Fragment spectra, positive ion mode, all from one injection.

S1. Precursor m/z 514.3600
[59.0496,74] <C3H7O+> / [103.0754,16] <C5H11O2+> / [117.0908,8] <C6H13O2+> / [131.0702,100] <C6H11O3+> / [175.1325,2] /
[189.1122,3] / [367.1859,2] / [468.2712,6] / [469.2791,3]
Interpretation: Likely formula C24H48O10 ([M+NH4]+, ion C24H52NO10+). (p = 0.98). Eluted at 278 s.
Ranked candidates for C24H48O10 [M+NH4]+: CC(O)COC(C)COC(C)COC(C)COC(C)COC(C)COC(C)COC(C)C(=O)O (in silico) 16%; CC(O)COC(C)COC(C)COC(C)C(=O)OC(C)COC(C)COC(C)COC(C)CO 8%; CC(O)COC(C)COC(C)COC(C)COC(C)COC(C)COC(C)COCCC(=O)O 4%; none of these 72%

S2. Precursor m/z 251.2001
[55.0547,14] <C4H7+ loss of C12H20O2> / [67.0546,70] <C5H7+ loss of C11H20O2> / [81.0700,79] <C6H9+ loss of C10H18O2> / [93.0699,18] <C7H9+ loss of C9H18O2> / [95.0855,100] <C7H11+ loss of C9H16O2> /
[97.1011,16] <C7H13+ loss of C9H14O2> / [107.0854,20] <C8H11+ loss of C8H16O2> / [109.1011,89] <C8H13+ loss of C8H14O2> / [121.1012,19] <C9H13+ loss of C7H14O2> / [123.1167,34] <C9H15+ loss of C7H12O2> /
[135.1167,18] <C10H15+ loss of C6H12O2> / [215.1794,16] <C16H23+ loss of 2 H2O> / [233.1897,22] <C16H25O+ loss of H2O> / [251.2007,58] <C16H27O2+ precursor>
Interpretation: The ion is C16H27O2+. Class: Fatty Acyls. (p = 1.00). Eluted at 280 s.

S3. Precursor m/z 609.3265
[70.0655,3] / [84.0808,2] / [110.0713,2] / [147.0537,3] / [180.1017,29] <C10H14NO2+> /
[275.1732,3] / [287.1389,10] <C16H19N2O3+> / [301.1540,100] <C17H21N2O3+> / [302.1570,13] / [305.1479,5] /
[347.1591,9] <C18H23N2O5+> / [459.7018,3] / [567.0994,3] / [609.3212,3] <C33H45N4O7+ precursor>
Interpretation: Likely formula C33H44N4O7 ([M+H]+, ion C33H45N4O7+). Class: Tetrapyrroles and derivatives. (p = 0.97). Eluted at 276 s.
Ranked candidates for C33H44N4O7 [M+H]+: C=CC1=C(C)C(Cc2[nH]c(Cc3[nH]c(CC4NC(=O)C(C)C4CCO)c(C)c3CCC(=O)O)c(CCC(=O)O)c2C)NC1=O 12%; none of these 88%

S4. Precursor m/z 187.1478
[70.0654,3] / [88.0216,8] / [93.0700,3] <C7H9+ loss of C7H10> / [95.0856,3] <C7H11+ loss of C7H8> / [105.0699,6] <C8H9+ loss of C6H10> /
[117.0699,7] <C9H9+ loss of C5H10> / [119.0854,6] <C9H11+ loss of C5H8> / [131.0853,15] <C10H11+ loss of C4H8> / [133.1013,2] / [145.1011,57] <C11H13+ loss of C3H6> /
[158.1090,3] / [159.1169,16] <C12H15+ loss of C2H4> / [172.1249,6] <C13H16+•> / [187.1481,100] <C14H19+ precursor>
Interpretation: The ion is C14H19+. (p = 1.00). Eluted at 281 s.

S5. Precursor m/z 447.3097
[81.0699,9] <C6H9+> / [95.0856,12] <C7H11+> / [107.0857,5] <C8H11+> / [121.1009,5] <C9H13+> / [133.1009,6] <C10H13+> /
[145.1009,6] <C11H13+> / [147.1169,5] <C11H15+> / [152.0564,22] / [159.1166,10] <C12H15+> / [253.1947,63] <C19H25+ loss of C8H18O5> /
[271.2054,74] <C19H27O+ loss of C8H16O4> / [289.2153,100] <C19H29O2+ loss of C8H14O3> / [290.2183,6] / [429.3008,6] <C27H41O4+ loss of H2O>
Interpretation: The ion is C27H43O5+. Class: Steroids and steroid derivatives. (p = 1.00). Eluted at 278 s.

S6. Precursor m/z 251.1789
[67.0546,3] / [69.0702,3] / [81.0701,5] <C6H9+ loss of C13H14> / [95.0857,5] <C7H11+ loss of C12H12> / [109.1016,2] /
[131.0857,2] / [181.1010,5] <C14H13+ loss of C5H10> / [195.1168,98] <C15H15+ loss of C4H8> / [196.1212,7] / [205.1590,3] /
[209.1328,9] <C16H17+ loss of C3H6> / [223.1494,9] / [236.1560,10] <C18H20+•> / [251.1799,100] <C19H23+ precursor>
Interpretation: The ion is C19H23+. (p = 0.99). Eluted at 277 s.

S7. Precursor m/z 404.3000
[81.0700,44] <C6H9+> / [86.0599,29] <C4H8NO+> / [90.0551,45] <C3H8NO2+> / [93.0699,32] <C7H9+> / [95.0855,100] <C7H11+> /
[102.0551,42] <C4H8NO2+> / [105.0696,31] <C8H9+> / [119.0855,31] <C9H11+> / [121.1010,33] <C9H13+> / [132.0657,45] <C5H10NO3+> /
[145.1011,32] <C11H13+> / [147.1173,39] <C11H15+> / [171.1171,30] <C13H15+> / [173.1319,29] <C13H17+>
Interpretation: Ion formula probably C21H42NO6+. (p = 0.84). Eluted at 280 s.

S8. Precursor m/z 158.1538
[57.0703,12] <C4H9+ loss of C5H11NO> / [102.0913,46] <C5H12NO+ loss of C4H8> / [103.0944,1] / [116.1068,1] / [131.0856,2] /
[158.1539,100] <C9H20NO+ precursor>
Interpretation: Likely formula C9H19NO ([M+H]+, ion C9H20NO+). (p = 0.98). Eluted at 277 s.

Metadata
Source: Mus musculus
Acquired on: Q Exactive
Material: stool
Extract: methanol-water (1:1)
Time: pre sleep deprivation
Latitude and longitude as deposited: 42.06 N, 87.67 W
Strain: C57BL/6N
Method: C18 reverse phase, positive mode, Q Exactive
Treatment: BBS (control)
Sleep: ad libitum
Project: ONR Primary - Stool
